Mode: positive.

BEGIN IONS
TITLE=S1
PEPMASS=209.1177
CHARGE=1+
69.0703 8 C5H9+ (C7H8O3 lost)
71.0494 16 C4H7O+ (C8H10O2 lost)
79.0544 16 C6H7+ (C6H10O3 lost)
81.0701 4
87.0441 4
91.0543 6 C7H7+ (C5H10O3 lost)
93.0700 17 C7H9+ (C5H8O3 lost)
95.0491 4
105.0700 16 C8H9+ (C4H8O3 lost)
107.0493 8 C7H7O+ (C5H10O2 lost)
107.0857 33 C8H11+ (C4H6O3 lost)
108.0890 4
117.0701 4
119.0859 6 C9H11+ (C3H6O3 lost)
121.0651 30 C8H9O+ (C4H8O2 lost)
121.1014 21 C9H13+ (C3H4O3 lost)
123.0807 4
124.0761 4
125.0602 5 C7H9O2+ (C5H8O lost)
131.0859 100 C10H11+ (C2H6O3 lost)
132.0892 11
135.1170 3
145.1015 36 C11H13+ (CH2O2 + H2O lost)
146.1046 4
147.0807 4 C10H11O+ (C2H6O2 lost)
147.1173 4 C11H15+ (CH2O3 lost)
149.0600 6 C9H9O2+ (C3H8O lost)
149.0963 68 C10H13O+ (C2H4O2 lost)
150.0997 8
153.0548 12 C8H9O3+ (C4H8 lost)
163.1118 27 C11H15O+ (CH2O2 lost)
165.0912 6 C10H13O2+ (C2H4O lost)
167.0705 4
191.1071 32 C12H15O2+ (H2O lost)
192.1105 6
209.1176 45 C12H17O3+ precursor
END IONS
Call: The ion is C12H17O3+. Estimated probability 1.00. RT = 2.5 min

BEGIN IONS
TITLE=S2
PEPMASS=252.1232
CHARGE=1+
71.0495 4 C4H7O+ (C9H11NO3 lost)
86.0964 1
87.0441 2 C4H7O2+ (C9H11NO2 lost)
91.0543 1 C7H7+ benzyl/tropylium
119.0494 4 C8H7O+ (C5H11NO3 lost)
123.0444 4 C7H7O2+ (C6H11NO2 lost)
136.0761 100 C8H10NO+ tyrosine immonium
137.0794 7
147.0443 5 C9H7O2+ (C4H11NO2 lost)
165.0549 35 C9H9O3+ (C4H9NO lost)
166.0582 4
182.0816 49 C9H12NO3+ (C4H6O lost)
183.0850 5
206.1179 8 C12H16NO2+ (CH2O2 lost)
END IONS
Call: Level 2: Tyr-C4:0 | C13H17NO4 | [M+H]+ | CCCC(=O)NC(Cc1ccc(O)cc1)C(=O)O. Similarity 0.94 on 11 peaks. RT = 2.5 min

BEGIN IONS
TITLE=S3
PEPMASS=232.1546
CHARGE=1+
55.0548 4
62.0605 20 C2H8NO+ (C9H14O3 lost)
63.0362 2
67.0546 3
69.0703 2
70.0655 9 C4H8N+ (C7H14O4 lost)
72.0811 20 C4H10N+ (C7H12O4 lost)
73.0845 2
86.0966 20 C5H12N+ (C6H10O4 lost)
93.0699 2
96.0044 2
96.8671 2
97.1013 5 C7H13+ (C4H9NO4 lost)
107.0857 4
124.1123 5 C8H14N+ (C3H8O4 lost)
125.0964 8 C8H13O+ (C3H9NO3 lost)
135.0808 6 C9H11O+ (C2H11NO3 lost)
136.0762 7 C8H10NO+ (C3H12O3 lost)
153.0912 22 C9H13O2+ (C2H9NO2 lost)
155.0705 3
170.1180 7 C9H16NO2+ (C2H6O2 lost)
179.1072 3
181.0865 6
186.1133 3
189.1134 3
196.1338 63 C11H18NO2+ (2 H2O lost)
197.1370 10
199.0971 9
208.9555 3
214.1441 100 C11H20NO3+ (H2O lost)
215.1285 4
215.1467 11
232.1555 4 C11H22NO4+ precursor
END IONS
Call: The ion is C11H22NO4+. Estimated probability 0.99. RT = 2.5 min

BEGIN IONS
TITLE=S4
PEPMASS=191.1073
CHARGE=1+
58.0656 6
59.0457 5
63.9242 4
71.0495 6 C4H7O+ (C8H8O lost)
83.0498 5 C5H7O+ (C7H8O lost)
87.0445 6 C4H7O2+ (C8H8 lost)
91.0545 7 C7H7+ (C5H8O2 lost)
91.8887 17
91.8913 6
93.0701 6 C7H9+ (C5H6O2 lost)
99.0446 5 C5H7O2+ (C7H8 lost)
105.0702 9 C8H9+ (C4H6O2 lost)
109.0651 6 C7H9O+ (C5H6O lost)
110.0089 6
116.9664 8
119.0495 100 C8H7O+ (C4H8O lost)
119.0858 7 C9H11+ (C3H4O2 lost)
128.0196 48
131.0859 36 C10H11+ (C2H4O2 lost)
132.0895 7
133.1017 6 C10H13+ (C2H2O2 lost)
145.1018 21 C11H13+ (CH2O2 lost)
146.0307 7
146.0605 25
147.0809 8 C10H11O+ (C2H4O lost)
163.0757 9 C10H11O2+ (C2H4 lost)
167.9774 8
173.0961 7 C12H13O+ (H2O lost)
183.9113 5
191.1071 29 C12H15O2+ precursor
END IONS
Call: The ion is C12H15O2+. Possibly formed in the source. Estimated probability 0.99. RT = 2.5 min

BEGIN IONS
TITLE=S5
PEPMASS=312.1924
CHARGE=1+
55.9685 3
56.0501 3
70.0655 5 C4H8N+
72.0811 8 C4H10N+
73.0288 4
73.9811 3
84.0810 9 C5H10N+
85.0011 3
85.0287 4 C4H5O2+
86.0966 14 C5H12N+
91.8886 9
93.8744 4
104.0530 6
107.1098 3
110.0712 5 C5H8N3+
111.8640 3
114.0665 98 C4H8N3O+ (C11H18O3 lost)
115.0699 6
115.8715 3
116.0709 5
120.0812 4 C8H10N+ (C7H16N2O4 lost)
121.0651 4 C8H9O+ (C7H17N3O3 lost)
129.1026 4 C6H13N2O+ (C9H13NO3 lost)
130.0865 10 C6H12NO2+ (C9H14N2O2 lost)
132.1037 4
140.0458 5 C5H6N3O2+ (C10H20O2 lost)
150.0586 4
151.0758 4
156.0811 9 C11H10N+ (C4H16N2O4 lost)
203.1661 4
229.0972 6
248.9004 7
294.1815 33 C15H24N3O3+ (H2O lost)
295.1862 4
312.1921 100 C15H26N3O4+ precursor
END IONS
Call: Best ion formula, uncertain: C15H26N3O4+. Estimated probability 0.57. RT = 2.6 min

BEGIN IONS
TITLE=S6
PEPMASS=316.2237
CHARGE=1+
69.0703 3
70.0655 2
72.0811 2
84.0809 2
86.0966 100 C5H12N+
87.0999 3
120.0811 2
123.0443 2
132.1023 8 C6H14NO2+ (C9H16N2O2 lost)
136.0761 2
137.0602 4 C8H9O2+ (C7H21N3O2 lost)
154.0866 3
157.1337 60 C8H17N2O+ (C7H13NO3 lost)
158.1369 5
163.0392 8 C9H7O3+ (C6H23N3O lost)
185.1290 20 C9H17N2O2+ (C6H13NO2 lost)
186.1321 2
188.0710 13
203.1393 3
205.0977 9
207.8995 1
245.1861 2
299.2576 1
END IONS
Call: C15H30N3O4+; most likely C15H29N3O4 as [M+H]+. No structure assigned. Estimated probability 0.98. RT = 2.6 min.
Candidates for C15H29N3O4 [M+H]+, with the chance of each: Ala-Ile-Ile, CCC(C)C(NC(=O)C(NC(=O)C(C)N)C(C)CC)C(=O)O: 0.08 | Ala-Ile-Leu, CCC(C)C(NC(=O)C(C)N)C(=O)NC(CC(C)C)C(=O)O: 0.06 | Ala-Leu-Ile, CCC(C)C(NC(=O)C(CC(C)C)NC(=O)C(C)N)C(=O)O: 0.05 | Ala-Leu-Leu, CC(C)CC(NC(=O)C(CC(C)C)NC(=O)C(C)N)C(=O)O: 0.03 | none of these: 0.78

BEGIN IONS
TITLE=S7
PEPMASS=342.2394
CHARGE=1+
60.0813 4
70.0655 100 C4H8N+
71.0688 4
72.0811 16 C4H10N+
84.0809 9 C5H10N+
85.0286 11
85.0649 2
86.0966 79 C5H12N+
87.0444 3
89.0599 5
91.0543 2
93.0700 4
97.8953 2
98.0602 3 C5H8NO+
107.0859 2
110.0714 4
114.0664 3
117.0701 3
123.0801 2
130.0867 9
133.0863 3
135.0807 7
138.0551 2
163.0757 3 C10H11O2+ (C7H21N3O2 lost)
181.0860 3
183.1497 19 C10H19N2O+ (C7H13NO3 lost)
184.1536 2
185.1653 31
199.1811 15
211.1445 17 C11H19N2O2+ (C6H13NO2 lost)
213.1601 11
227.1755 6
229.1549 94 C11H21N2O3+ (C6H11NO lost)
230.1583 10
342.2382 20 C17H32N3O4+ precursor
END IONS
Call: Tentative: diprotin A (C17H31N3O4, [M+H]+), CCC(C)C(N)C(=O)N1CCCC1C(=O)NC(C(=O)O)C(C)CC, or a close isomer. (Organic acids and derivatives > Carboxylic acids and derivatives). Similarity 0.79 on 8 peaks. RT = 2.6 min

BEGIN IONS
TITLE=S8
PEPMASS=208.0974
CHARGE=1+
84.9599 2
120.0811 100 C8H10N+ phenylalanine immonium
121.0844 8
131.0495 2 C9H7O+ (C2H7NO2 lost)
131.0860 1
149.0600 1 C9H9O2+ (C2H5NO lost)
162.0915 12 C10H12NO+ (CH2O2 lost)
163.0947 1
166.0865 25 C9H12NO2+ (C2H2O lost)
167.0898 3
END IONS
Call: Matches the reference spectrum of N-acetylphenylalanine. Formula C11H13NO3, ion [M+H]+, structure C(=O)(O)C(Cc1ccccc1)NC(C)=O. (Carboxylic acids and derivatives). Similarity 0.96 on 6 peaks. RT = 2.6 min

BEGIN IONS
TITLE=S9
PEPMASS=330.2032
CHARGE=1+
60.0813 4 C3H10N+
70.0655 4 C4H8N+
72.0811 14 C4H10N+
84.0810 5 C5H10N+
85.0286 11 C4H5O2+
86.0966 14 C5H12N+
90.0551 4 C3H8NO2+
97.1013 2 C7H13+
109.1014 4 C8H13+
111.0442 3 C6H7O2+
113.0711 5 C5H9N2O+
114.0666 3 C4H8N3O+
120.0810 3 C8H10N+
125.0963 6 C8H13O+
129.1023 2 C6H13N2O+
132.0773 3 C4H10N3O2+ (C11H18O3 lost)
132.1022 4 C6H14NO2+ (C9H14N2O3 lost)
141.0662 9 C6H9N2O2+ (C9H19NO3 lost)
144.1023 3 C7H14NO2+ (C8H14N2O3 lost)
146.1178 2 C7H16NO2+ (C8H12N2O3 lost)
159.1131 4 C7H15N2O2+ (C8H13NO3 lost)
166.0614 3 C7H8N3O2+ (C8H20O3 lost)
171.1021 3 C9H15O3+ (C6H13N3O2 lost)
171.1495 5 C9H19N2O+ (C6H9NO4 lost)
172.1333 4 C9H18NO2+ (C6H10N2O3 lost)
173.1291 12 C8H17N2O2+ (C7H11NO3 lost)
189.1128 5 C9H17O4+ (C6H11N3O lost)
201.1239 3 C9H17N2O3+ (C6H11NO2 lost)
210.1133 3 C11H16NO3+ (C4H12N2O2 lost)
273.1334 3 C11H19N3O5+•
294.1816 7 C15H24N3O3+ (2 H2O lost)
298.1764 17 C14H24N3O4+ (CH4O lost)
299.1796 4
312.1921 27 C15H26N3O4+ (H2O lost)
313.1960 4
330.2027 100 C15H28N3O5+ precursor
END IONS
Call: The ion is C15H28N3O5+. Estimated probability 0.97. RT = 2.6 min

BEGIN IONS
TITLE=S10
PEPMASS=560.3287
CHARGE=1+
69.0339 14 C4H5O+
70.0655 10
72.0812 5
73.0289 5 C3H5O2+
83.0495 9 C5H7O+
84.0810 3
86.0966 13
87.0442 44 C4H7O2+
89.0599 100 C4H9O2+
90.0633 4
91.8897 5
95.0493 5 C6H7O+
99.0442 36 C5H7O2+
111.0444 18 C6H7O2+
113.0599 2
120.0813 5
125.0603 9 C7H9O2+
129.0551 6 C6H9O3+
131.0709 5 C6H11O3+
133.0863 55 C6H13O3+
137.0606 4 C8H9O2+
151.0971 2
155.0706 20 C8H11O3+
173.0813 5 C8H13O4+
177.1129 8 C8H17O4+
181.0859 2
187.1079 3
195.1238 6 C8H19O5+
199.0975 3
201.1249 5
215.1394 5
239.1500 3
284.0701 3
305.1605 6 C14H25O7+
525.9944 3
543.3030 8 C24H47O13+ (NH3 lost)
END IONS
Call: C24H50NO13+; most likely C24H46O13 as [M+NH4]+. No structure assigned. Estimated probability 0.97. RT = 2.6 min

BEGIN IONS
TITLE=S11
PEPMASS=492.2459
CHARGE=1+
70.0654 36 C4H8N+
72.0811 36 C4H10N+
74.0604 29 C3H8NO+
84.0446 13 C4H6NO+
84.0810 18 C5H10N+
86.0966 60 C5H12N+
87.0555 9 C3H7N2O+
88.0394 12 C3H6NO2+
101.0713 8 C4H9N2O+
102.0552 8 C4H8NO2+
110.0717 11 C5H8N3+
120.0812 43 C8H10N+
129.0661 7 C5H9N2O2+
129.1025 25 C6H13N2O+
130.0657 14 C9H8N+
136.0761 22 C8H10NO+
159.0920 8 C10H11N2+
159.1130 100 C7H15N2O2+
169.1341 12 C9H17N2O+
185.1657 9 C10H21N2O+
187.1083 41 C8H15N2O3+
188.0710 69 C11H10NO2+
205.0977 58 C11H13N2O2+
206.1008 9
211.1449 9 C11H19N2O2+
213.1602 11 C11H21N2O2+
215.1391 8 C10H19N2O3+
217.0972 9 C12H13N2O2+
229.1549 8 C11H21N2O3+
234.1246 12 C12H16N3O2+
245.0922 16 C13H13N2O3+
260.1395 9 C14H18N3O2+
288.1556 25 C12H22N3O5+
306.1451 96 C15H20N3O4+ (C8H14N2O3 lost)
307.1494 13
365.3811 7
END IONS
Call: C23H34N5O7+; most likely C23H33N5O7 as [M+H]+. No structure assigned. Estimated probability 0.96. RT = 2.7 min.
Candidates for C23H33N5O7 [M+H]+, with the chance of each: CC(C)C(NC(=O)C(N)CO)C(=O)NC(C(=O)NC(Cc1c[nH]c2ccccc12)C(=O)O)C(C)O (in silico): 0.21 | none of these: 0.79

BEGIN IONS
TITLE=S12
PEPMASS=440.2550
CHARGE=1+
70.0655 10
72.0811 36 C4H10N+
84.0811 3
86.0965 7
89.0599 2
99.0555 2
100.0758 2
107.0493 8
119.0494 4 C8H7O+
120.0810 2
136.0761 2
147.0444 77 C9H7O2+
148.0477 9
149.0601 4 C9H9O2+
159.0921 2
180.1027 2
187.0872 4
188.0903 2
204.1025 2 C12H14NO2+
205.1340 6 C12H17N2O+
206.1180 100 C12H16NO2+
207.1215 12
215.1389 6
218.1176 7
223.1443 12 C12H19N2O2+
229.1548 4
230.1293 2
258.1245 1
275.1760 2 C16H23N2O2+ (C9H11NO2 lost)
276.2077 4 C16H26N3O+ (C9H8O3 lost)
277.1914 23 C16H25N2O2+ (C9H9NO2 lost)
278.1952 5
294.2178 52 C16H28N3O2+ (C9H6O2 lost)
295.2215 7
423.2292 4 C25H31N2O4+ (NH3 lost)
440.2547 47 C25H34N3O4+ precursor
END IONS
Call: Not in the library, but it fragments like Dicoumaroyl Spermidine (O=C(C=Cc1ccc(O)cc1)NCCCCNCCCNC(=O)C=Cc1ccc(O)cc1) offset by +2.0157 = +H2. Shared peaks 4, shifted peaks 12. Ion C25H34N3O4+, neutral C25H33N3O4. The scaffold is a hypothesis. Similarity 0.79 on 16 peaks. RT = 2.7 min

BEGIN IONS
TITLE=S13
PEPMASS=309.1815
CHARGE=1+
69.0339 1
69.0703 1
70.0655 3
71.0495 1
79.1100 1
84.0809 3
86.0966 17 C5H12N+
87.0442 2
87.0998 1
88.0394 2
89.0599 2
91.0543 3 C7H7+
105.0700 1 C8H9+
116.0706 1
119.0494 4 C8H7O+ (C8H18N2O3 lost)
120.0525 1
121.0650 1 C8H9O+ (C8H16N2O3 lost)
130.0869 1 C6H12NO2+ (C10H13NO2 lost)
133.0862 2
133.1015 1
136.0761 100 C8H10NO+ (C8H15NO3 lost)
137.0795 10
144.1022 2 C7H14NO2+ (C9H11NO2 lost)
146.1179 26 C7H16NO2+ (C9H9NO2 lost)
147.0445 3 C9H7O2+ (C7H18N2O2 lost)
147.1215 2
177.0544 2
178.0585 1
187.1125 1
233.1159 1
249.1602 4 C14H21N2O2+ (C2H4O2 lost)
270.7303 1
291.1579 1
309.1826 6 C16H25N2O4+ precursor
END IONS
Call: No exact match. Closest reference: H-Tyr-Leu-OH, CC(C)CC(NC(=O)C(N)Cc1ccc(O)cc1)C(=O)O ([M+H]+ 295.1652), shifted by +14.0157 (+CH2). (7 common, 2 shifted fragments) That gives C16H24N2O4 ([M+H]+). Likely change: one more CH2 (methylated form or homolog). The scaffold is a hypothesis. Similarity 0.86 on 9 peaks. RT = 2.7 min

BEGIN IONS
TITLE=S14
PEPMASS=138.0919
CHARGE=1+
55.9349 3
56.9653 4
67.0547 8 C5H7+ (C3H5NO lost)
69.0702 4 C5H9+ (C3H3NO lost)
70.9422 3
72.9375 4
74.0967 4
81.0701 20 C6H9+ (C2H3NO lost)
82.0653 3 C5H8N+ (C3H4O lost)
91.0544 3 C7H7+ (CH5NO lost)
91.8894 3
93.0701 13 C7H9+ (CH3NO lost)
94.0652 3 C6H8N+ (C2H4O lost)
95.0493 3 C6H7O+ (C2H5N lost)
95.0605 11
95.0730 9
95.0856 20 C7H11+ (HNCO lost)
96.0445 5 C5H6NO+ (C3H6 lost)
96.0808 2 C6H10N+ (C2H2O lost)
96.0889 3
97.0762 3
98.0965 4
110.0603 6 C6H8NO+ (C2H4 lost)
110.0967 33 C7H12N+ (CO lost)
111.0553 3
111.0919 4
111.1000 3
111.9685 9
113.9640 10
116.9722 3
120.0811 10 C8H10N+ (H2O lost)
121.0651 9 C8H9O+ (NH3 lost)
128.9512 6
129.9793 2
131.9747 4
138.0918 100 C8H12NO+ precursor
END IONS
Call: The ion is C8H12NO+. Estimated probability 0.92. RT = 2.7 min

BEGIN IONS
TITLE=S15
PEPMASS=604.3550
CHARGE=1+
69.0338 14 C4H5O+
72.0810 3
73.0287 8 C3H5O2+
83.0494 9 C5H7O+
84.0809 4
85.0285 5 C4H5O2+
86.0965 6
87.0442 46 C4H7O2+
89.0598 100 C4H9O2+
90.0633 5
91.8887 7
95.0494 4 C6H7O+
97.0286 5 C5H5O2+
99.0442 41 C5H7O2+
111.0443 21 C6H7O2+
115.0394 3
120.0812 3
125.0600 9 C7H9O2+
129.0551 5 C6H9O3+
129.1025 5
131.0706 10 C6H11O3+
133.0863 65 C6H13O3+
134.0896 5
136.0761 5
137.0602 6 C8H9O2+
145.0500 3
151.0968 4
155.0706 21 C8H11O3+
173.0812 7 C8H13O4+
175.0969 4 C8H15O4+
177.1123 12 C8H17O4+
195.1234 4
199.0969 3
261.1335 3
287.1483 3
305.1595 3
END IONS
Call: C26H54NO14+; most likely C26H50O14 as [M+NH4]+. No structure assigned. Estimated probability 0.93. RT = 2.7 min

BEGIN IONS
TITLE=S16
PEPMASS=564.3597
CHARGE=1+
70.0655 7
71.0688 1
72.0810 2
73.0652 2
79.0699 2
84.0809 3
85.0285 2
86.0965 6
87.0443 10 C4H7O2+
89.0598 100 C4H9O2+
90.0630 4
91.8898 2
93.0799 2
96.9604 1
97.0284 1
120.0811 3
122.9731 2
131.0707 3
133.0863 53 C6H13O3+
134.0897 4
136.0762 3
175.0969 2
177.1125 11 C8H17O4+
180.1025 2
219.2354 2
495.6849 2
526.4786 2
END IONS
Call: The ion is C24H54NO13+. Likely class: Organooxygen compounds. Estimated probability 1.00. RT = 2.7 min

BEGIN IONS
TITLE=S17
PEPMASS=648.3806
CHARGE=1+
69.0339 14 C4H5O+
73.0288 6 C3H5O2+
73.0651 2
83.0494 7 C5H7O+
86.0966 2
87.0442 37 C4H7O2+
88.0477 2
89.0598 100 C4H9O2+
90.0632 5
95.0494 4 C6H7O+
99.0442 30 C5H7O2+
100.0476 2
107.0705 2
111.0443 16 C6H7O2+
113.0599 2
117.0913 3
125.0601 9 C7H9O2+
129.0551 4 C6H9O3+
131.0708 5 C6H11O3+
133.0863 57 C6H13O3+
134.0898 3
137.0601 4 C8H9O2+
151.0968 3
155.0706 17 C8H11O3+
173.0812 5 C8H13O4+
175.0971 3
177.1125 9 C8H17O4+
195.1237 2
199.0973 2
217.1078 2
239.1495 2
243.1234 2
283.1755 2
287.1492 2
305.1604 1
331.1756 2
END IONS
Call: C28H58NO15+; most likely C28H54O15 as [M+NH4]+. No structure assigned. Estimated probability 0.96. RT = 2.8 min.
Candidates for C28H54O15 [M+NH4]+, with the chance of each: OCCOCCOCCOCCOCCOCCOC1COC2C(OCCOCCOCCOCCOCCO)COC12 (in silico): 0.14 | none of these: 0.86

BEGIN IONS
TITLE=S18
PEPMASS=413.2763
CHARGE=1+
70.0655 91 C4H8N+
72.0811 22 C4H10N+
84.0809 16 C5H10N+
86.0966 50 C5H12N+
91.8891 13
113.0892 6
116.0709 18 C5H10NO2+
157.1339 24 C8H17N2O+
180.1020 9 C10H14NO2+
229.1548 100 C11H21N2O3+ (C9H16N2O2 lost)
230.1582 13
231.1702 9 C11H23N2O3+ (C9H14N2O2 lost)
245.1855 8 C12H25N2O3+ (C8H12N2O2 lost)
268.1276 13
272.1757 18
300.1716 7 C17H22N3O2+ (C3H15NO3 lost)
END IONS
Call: C20H37N4O5+; most likely C20H36N4O5 as [M+H]+. No structure assigned. Likely class: Polypeptides. Estimated probability 0.96. RT = 2.8 min

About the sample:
Organism or sample type: Homo sapiens
MS platform: Q Exactive
Preparation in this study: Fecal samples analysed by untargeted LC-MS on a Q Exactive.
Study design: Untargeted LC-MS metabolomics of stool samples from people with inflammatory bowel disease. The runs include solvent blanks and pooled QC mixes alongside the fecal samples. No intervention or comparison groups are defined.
Material: feces
Clinical group: inflammatory bowel disease
Dataset: IBD Stool Samples Metabolomics
Repository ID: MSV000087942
